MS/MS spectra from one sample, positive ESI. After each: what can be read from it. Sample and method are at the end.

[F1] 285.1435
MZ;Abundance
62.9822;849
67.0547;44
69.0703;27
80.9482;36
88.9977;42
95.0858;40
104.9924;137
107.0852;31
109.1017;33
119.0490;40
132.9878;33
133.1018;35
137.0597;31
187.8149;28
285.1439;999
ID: Not annotated. Elutes at 5.7 min.

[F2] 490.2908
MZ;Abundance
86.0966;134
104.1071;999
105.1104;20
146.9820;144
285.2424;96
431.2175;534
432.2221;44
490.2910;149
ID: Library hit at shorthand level: LPC 14:0 | C22H46NO7P | [M+Na]+. Belongs to lysophosphatidylcholine. Elutes at 5.7 min.
Peaks:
86.0966: C5H12N+
104.1071: C5H14NO+
146.9820: C2H5NaO4P+
285.2424: C17H33O3+
431.2175: C19H37NaO7P+
490.2910: precursor

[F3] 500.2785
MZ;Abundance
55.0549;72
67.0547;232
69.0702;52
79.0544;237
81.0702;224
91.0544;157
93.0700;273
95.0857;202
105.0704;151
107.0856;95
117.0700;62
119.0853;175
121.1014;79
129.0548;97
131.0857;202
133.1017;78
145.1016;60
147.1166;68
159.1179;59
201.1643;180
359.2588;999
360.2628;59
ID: Lipid: LPE 20:5 (C25H42NO7P, [M+H]+). Elutes at 5.7 min.
Peaks:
55.0549: C4H7+
67.0547: C5H7+
69.0702: C5H9+
79.0544: C6H7+
81.0702: C6H9+
91.0544: C7H7+
93.0700: C7H9+
95.0857: C7H11+
105.0704: C8H9+
107.0856: C8H11+
117.0700: C9H9+
119.0853: C9H11+
121.1014: C9H13+
129.0548: C6H9O3+
131.0857: C10H11+
133.1017: C10H13+
145.1016: C11H13+
147.1166: C11H15+
159.1179: C12H15+
201.1643: C15H21+
359.2588: C23H35O3+

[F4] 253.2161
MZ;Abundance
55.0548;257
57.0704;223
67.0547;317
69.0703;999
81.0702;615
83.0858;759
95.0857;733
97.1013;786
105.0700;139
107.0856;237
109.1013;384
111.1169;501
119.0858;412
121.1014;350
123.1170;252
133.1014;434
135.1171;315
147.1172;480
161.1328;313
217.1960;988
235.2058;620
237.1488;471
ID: Composition C16H29O2+; not identified further. Likely class: Fatty Acyls. Estimated probability 1.00. Elutes at 5.7 min.
Peaks:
55.0548: C4H7+
57.0704: C4H9+
67.0547: C5H7+
69.0703: C5H9+
81.0702: C6H9+
83.0858: C6H11+
95.0857: C7H11+
97.1013: C7H13+
105.0700: C8H9+
107.0856: C8H11+
109.1013: C8H13+
111.1169: C8H15+
119.0858: C9H11+
121.1014: C9H13+
123.1170: C9H15+
133.1014: C10H13+
135.1171: C10H15+
217.1960: C16H25+
235.2058: C16H27O+

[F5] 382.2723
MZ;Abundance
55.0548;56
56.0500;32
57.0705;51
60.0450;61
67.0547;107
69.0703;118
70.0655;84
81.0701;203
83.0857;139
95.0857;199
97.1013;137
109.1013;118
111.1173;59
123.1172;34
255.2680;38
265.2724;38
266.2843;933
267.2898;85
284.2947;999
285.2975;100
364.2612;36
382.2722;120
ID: Tentative: SPBP 18:0;O2 (C18H40NO5P, [M+H]+). Compound class: sphingoid base phosphate. Elutes at 5.7 min.
Peaks:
60.0450: C2H6NO+
81.0701: C6H9+
95.0857: C7H11+
111.1173: C8H15+
255.2680: C17H35O+
284.2947: C18H38NO+
364.2612: C18H39NO4P+
382.2722: precursor

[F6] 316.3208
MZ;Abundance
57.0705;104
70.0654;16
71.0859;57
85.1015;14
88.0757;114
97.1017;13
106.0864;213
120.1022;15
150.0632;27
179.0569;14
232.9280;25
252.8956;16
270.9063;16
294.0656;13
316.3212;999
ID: Composition C19H42NO2+; not identified further. Estimated probability 1.00. Elutes at 5.7 min.
Peaks:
57.0705: C4H9+
71.0859: C5H11+
85.1015: C6H13+
97.1017: C7H13+
316.3212: precursor

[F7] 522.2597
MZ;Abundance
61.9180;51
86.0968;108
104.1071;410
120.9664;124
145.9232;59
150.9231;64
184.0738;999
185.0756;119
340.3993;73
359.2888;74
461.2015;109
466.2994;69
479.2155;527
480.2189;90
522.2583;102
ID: Composition C25H42NNaO7P+; not identified further. Likely class: Glycerophospholipids. Another ion of the same compound would help confirm this. Estimated probability 0.95. Elutes at 5.8 min.
Peaks:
86.0968: C5H12N+
104.1071: C5H14NO+
479.2155: C23H37NaO7P+
522.2583: precursor

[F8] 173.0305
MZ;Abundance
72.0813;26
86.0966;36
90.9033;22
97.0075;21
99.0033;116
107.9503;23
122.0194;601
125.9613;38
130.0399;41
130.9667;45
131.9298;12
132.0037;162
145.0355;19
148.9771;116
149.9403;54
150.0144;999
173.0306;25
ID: Unassigned. Elutes at 5.8 min.

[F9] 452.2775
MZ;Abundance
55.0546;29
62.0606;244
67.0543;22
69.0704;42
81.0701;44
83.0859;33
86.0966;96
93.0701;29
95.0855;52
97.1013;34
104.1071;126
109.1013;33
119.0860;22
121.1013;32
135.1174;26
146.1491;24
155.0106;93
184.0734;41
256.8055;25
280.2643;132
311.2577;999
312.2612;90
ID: [M+H]+ of LPE 16:1, C21H42NO7P (rule-based lipid annotation). Elutes at 5.8 min.
Peaks:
62.0606: C2H8NO+
69.0704: C5H9+
81.0701: C6H9+
95.0855: C7H11+
155.0106: C3H8O5P+
280.2643: C18H34NO+
311.2577: C19H35O3+

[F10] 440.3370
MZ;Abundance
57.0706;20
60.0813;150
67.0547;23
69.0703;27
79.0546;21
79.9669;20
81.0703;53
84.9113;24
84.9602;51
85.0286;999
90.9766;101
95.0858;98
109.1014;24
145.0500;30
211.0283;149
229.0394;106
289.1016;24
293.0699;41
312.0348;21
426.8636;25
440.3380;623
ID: CAR 18:2;O, C25H45NO5, [M+H]+; acylcarnitine by its class-specific fragments. Elutes at 5.8 min.
Peaks:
60.0813: C3H10N+
81.0703: C6H9+
85.0286: C4H5O2+
95.0858: C7H11+
440.3380: precursor

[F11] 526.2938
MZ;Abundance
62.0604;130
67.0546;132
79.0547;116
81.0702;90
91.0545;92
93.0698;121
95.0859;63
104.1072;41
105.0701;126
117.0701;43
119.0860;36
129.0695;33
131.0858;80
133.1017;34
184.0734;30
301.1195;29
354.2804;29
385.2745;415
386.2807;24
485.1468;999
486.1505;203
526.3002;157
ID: [M+H]+ of LPE 22:6, C27H44NO7P (rule-based lipid annotation). Elutes at 5.9 min.
Peaks:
62.0604: C2H8NO+
67.0546: C5H7+
79.0547: C6H7+
81.0702: C6H9+
91.0545: C7H7+
93.0698: C7H9+
95.0859: C7H11+
105.0701: C8H9+
117.0701: C9H9+
131.0858: C10H11+
385.2745: C25H37O3+

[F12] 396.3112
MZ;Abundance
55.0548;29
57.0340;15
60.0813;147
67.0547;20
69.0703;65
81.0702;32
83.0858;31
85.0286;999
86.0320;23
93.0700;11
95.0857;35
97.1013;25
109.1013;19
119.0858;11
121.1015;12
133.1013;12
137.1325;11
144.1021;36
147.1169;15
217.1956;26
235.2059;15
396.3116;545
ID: acylcarnitine; CAR 16:2; C23H41NO4; [M+H]+. Elutes at 5.9 min.
Peaks:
60.0813: C3H10N+
69.0703: C5H9+
85.0286: C4H5O2+
396.3116: precursor
